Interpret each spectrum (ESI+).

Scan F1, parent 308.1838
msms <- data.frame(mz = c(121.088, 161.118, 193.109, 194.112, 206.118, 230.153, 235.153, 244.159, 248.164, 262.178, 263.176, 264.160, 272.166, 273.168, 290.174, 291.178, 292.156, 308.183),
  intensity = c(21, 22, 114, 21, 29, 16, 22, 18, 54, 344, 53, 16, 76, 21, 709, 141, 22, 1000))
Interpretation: Best ion formula, uncertain: C17H26NO4+. It comes off at 3.0 min.
Fragment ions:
  m/z 308.183 C17H26NO4+ (precursor)
  m/z 290.174 C17H24NO3+ (H2O lost)
  m/z 262.178 C16H24NO2+ (CH2O2 lost)
  m/z 248.164 C15H22NO2+ (C2H4O2 lost)
  m/z 206.118 C12H16NO2+
  m/z 193.109 C11H15NO2+•

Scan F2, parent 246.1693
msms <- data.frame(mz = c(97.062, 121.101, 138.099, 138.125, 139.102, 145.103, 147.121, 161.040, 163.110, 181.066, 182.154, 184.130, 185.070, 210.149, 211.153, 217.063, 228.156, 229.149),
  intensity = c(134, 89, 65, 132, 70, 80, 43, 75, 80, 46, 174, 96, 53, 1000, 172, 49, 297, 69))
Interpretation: Ion formula C12H24NO4+; adduct and structure open. It comes off at 3.3 min.
Fragment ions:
  m/z 210.149 C12H20NO2+ (2 H2O lost)
  m/z 182.154 C11H20NO+ (CH2O2 + H2O lost)
  m/z 121.101 C9H13+

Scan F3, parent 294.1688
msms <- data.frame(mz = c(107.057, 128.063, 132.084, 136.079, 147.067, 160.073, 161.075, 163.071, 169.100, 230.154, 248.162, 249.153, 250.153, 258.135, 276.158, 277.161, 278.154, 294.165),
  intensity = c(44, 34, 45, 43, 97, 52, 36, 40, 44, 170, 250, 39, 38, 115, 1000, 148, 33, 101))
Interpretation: Ion formula C16H24NO4+; adduct and structure open. It comes off at 3.5 min.
Fragment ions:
  m/z 276.158 C16H22NO3+ (H2O lost)
  m/z 230.154 C15H20NO+ (CH2O2 + H2O lost)
  m/z 169.100 C13H13+

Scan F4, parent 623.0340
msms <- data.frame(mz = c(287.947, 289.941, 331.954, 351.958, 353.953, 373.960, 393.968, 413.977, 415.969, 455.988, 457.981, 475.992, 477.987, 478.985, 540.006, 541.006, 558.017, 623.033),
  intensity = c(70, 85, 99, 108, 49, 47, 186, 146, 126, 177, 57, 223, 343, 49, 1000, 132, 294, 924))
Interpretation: Not annotated. It comes off at 3.5 min.

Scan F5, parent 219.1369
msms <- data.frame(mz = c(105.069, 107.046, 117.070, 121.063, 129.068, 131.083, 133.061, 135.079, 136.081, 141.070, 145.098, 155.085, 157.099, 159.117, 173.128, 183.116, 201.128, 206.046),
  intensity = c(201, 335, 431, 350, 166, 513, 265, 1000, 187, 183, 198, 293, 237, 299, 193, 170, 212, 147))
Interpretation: Ion formula C14H19O2+; adduct and structure open. It comes off at 3.8 min.
Fragment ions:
  m/z 201.128 C14H17O+ (H2O lost)
  m/z 183.116 C14H15+ (2 H2O lost)
  m/z 159.117 C12H15+ (C2H4O2 lost)
  m/z 155.085 C12H11+ (C2H8O2 lost)
  m/z 141.070 C11H9+ (C3H10O2 lost)
  m/z 135.079 C9H11O+ (C5H8O lost)
  m/z 117.070 C9H9+
  m/z 105.069 C8H9+

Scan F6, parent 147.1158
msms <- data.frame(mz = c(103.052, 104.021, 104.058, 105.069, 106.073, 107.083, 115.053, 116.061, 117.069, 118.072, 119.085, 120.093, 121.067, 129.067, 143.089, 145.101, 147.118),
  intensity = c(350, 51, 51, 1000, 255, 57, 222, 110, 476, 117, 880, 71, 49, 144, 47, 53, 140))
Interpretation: Ion formula C11H15+; adduct and structure open. It comes off at 4.4 min.
Fragment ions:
  m/z 147.118 C11H15+ (precursor)
  m/z 119.085 C9H11+ (C2H4 lost)
  m/z 117.069 C9H9+ (C2H6 lost)
  m/z 105.069 C8H9+ (C3H6 lost)

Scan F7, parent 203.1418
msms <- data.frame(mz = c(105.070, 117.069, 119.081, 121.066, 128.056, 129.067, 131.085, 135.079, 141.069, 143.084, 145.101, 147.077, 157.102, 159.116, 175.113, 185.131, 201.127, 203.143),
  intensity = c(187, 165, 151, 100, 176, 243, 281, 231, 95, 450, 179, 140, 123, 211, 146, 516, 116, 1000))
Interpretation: Ion formula C14H19O+; adduct and structure open. It comes off at 4.9 min.
Fragment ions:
  m/z 203.143 C14H19O+ (precursor)
  m/z 185.131 C14H17+ (H2O lost)
  m/z 159.116 C12H15+ (C2H4O lost)
  m/z 157.102 C12H13+ (C2H6O lost)
  m/z 145.101 C11H13+ (C3H6O lost)
  m/z 143.084 C11H11+ (C3H8O lost)
  m/z 141.069 C11H9+ (C3H10O lost)
  m/z 135.079 C9H11O+ (C5H8 lost)
  m/z 131.085 C10H11+ (C4H8O lost)
  m/z 117.069 C9H9+ (C5H10O lost)
  m/z 105.070 C8H9+ (C6H10O lost)

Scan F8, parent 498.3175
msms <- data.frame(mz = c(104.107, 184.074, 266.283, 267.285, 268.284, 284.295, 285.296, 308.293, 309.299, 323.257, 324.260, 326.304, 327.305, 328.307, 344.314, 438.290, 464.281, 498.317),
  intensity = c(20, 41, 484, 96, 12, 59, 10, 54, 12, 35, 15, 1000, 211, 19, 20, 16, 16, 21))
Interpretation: C23H49NO8P+; most likely C23H48NO8P as [M+H]+. No structure assigned. It comes off at 5.6 min.
Fragment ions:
  m/z 498.317 C23H49NO8P+ (precursor)
  m/z 326.304 C20H40NO2+
  m/z 308.293 C20H38NO+
  m/z 284.295 C18H38NO+
  m/z 266.283 C18H36N+
  m/z 184.074 C5H15NO4P+

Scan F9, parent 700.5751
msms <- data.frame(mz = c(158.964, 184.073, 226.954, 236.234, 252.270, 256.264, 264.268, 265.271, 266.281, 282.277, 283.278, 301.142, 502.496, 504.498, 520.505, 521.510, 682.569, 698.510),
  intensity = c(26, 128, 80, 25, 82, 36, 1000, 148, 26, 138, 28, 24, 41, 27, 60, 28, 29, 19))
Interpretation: Level 3: C40H77NO8 | [M+H]+ | HexCer 18:1;O2/16:0 or isomer. It comes off at 8.6 min.
Fragment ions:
  m/z 520.505 C34H66NO2+
  m/z 502.496 C34H64NO+
  m/z 282.277 C18H36NO+
  m/z 264.268 C18H34N+
  m/z 256.264 C16H34NO+
  m/z 252.270 C17H34N+

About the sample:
Source given for the study: animalia
Mass spectrometer: maXis
Preparation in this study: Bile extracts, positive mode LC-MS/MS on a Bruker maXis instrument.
Material: bile
Method: positive mode LC-MS/MS, maXis
Data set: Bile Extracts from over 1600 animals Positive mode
